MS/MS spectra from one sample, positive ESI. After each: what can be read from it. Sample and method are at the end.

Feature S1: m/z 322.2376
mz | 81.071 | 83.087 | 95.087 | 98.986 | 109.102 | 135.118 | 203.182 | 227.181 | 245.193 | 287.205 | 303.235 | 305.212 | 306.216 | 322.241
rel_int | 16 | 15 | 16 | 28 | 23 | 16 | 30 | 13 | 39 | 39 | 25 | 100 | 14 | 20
ion | C6H9+ | C6H11+ | C7H11+ | - | C8H13+ | C10H15+ | - | - | - | - | - | C19H29O3+ | - | C19H32NO3+ precursor
Annotation: Composition C19H32NO3+; not identified further. Another ion of the same compound would help confirm this. Retention time: 318 s.

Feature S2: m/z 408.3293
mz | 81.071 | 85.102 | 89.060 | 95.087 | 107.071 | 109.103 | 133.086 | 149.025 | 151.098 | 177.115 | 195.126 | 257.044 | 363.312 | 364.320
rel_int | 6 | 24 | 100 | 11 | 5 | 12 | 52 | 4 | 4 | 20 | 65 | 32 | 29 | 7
ion | C6H9+ | C6H13+ | - | C7H11+ | C4H11O3+ | - | - | - | - | - | C11H17NO2+• | - | C20H43O5+ | -
Annotation: Composition C21H46NO6+; not identified further. Class: Carboxylic acids and derivatives. Retention time: 344 s.

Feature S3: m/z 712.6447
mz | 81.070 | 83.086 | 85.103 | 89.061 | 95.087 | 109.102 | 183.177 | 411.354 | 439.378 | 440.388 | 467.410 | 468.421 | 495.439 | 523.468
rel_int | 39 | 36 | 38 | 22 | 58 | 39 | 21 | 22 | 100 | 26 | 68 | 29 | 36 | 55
ion | C6H9+ | C6H11+ | - | - | - | C8H13+ | - | - | C27H51O4+ | - | C29H55O4+ | - | - | -
Annotation: Lipid: TG 40:0 (C43H82O6, [M+NH4]+). Retention time: 384 s.

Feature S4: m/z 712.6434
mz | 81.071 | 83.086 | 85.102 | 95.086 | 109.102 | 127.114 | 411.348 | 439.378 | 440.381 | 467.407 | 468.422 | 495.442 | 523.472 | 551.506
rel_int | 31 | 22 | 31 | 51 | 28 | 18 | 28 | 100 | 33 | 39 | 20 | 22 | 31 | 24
ion | C6H9+ | C6H11+ | C6H13+ | C7H11+ | C8H13+ | - | C25H47O4+ | C27H51O4+ | - | - | - | C31H59O4+ | C33H63O4+ | C35H67O4+
Annotation: Level 3: TG 40:0 | C43H82O6 | [M+NH4]+. Only the total of carbons and double bonds is known. Retention time: 409 s.

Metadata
Listed for the study as a whole: Homo sapiens, environmental samples
Acquired on: Orbitrap (Q-Exactive)
Preparation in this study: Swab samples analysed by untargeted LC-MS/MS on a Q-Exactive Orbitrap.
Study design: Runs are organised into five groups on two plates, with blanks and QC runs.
Material: swab
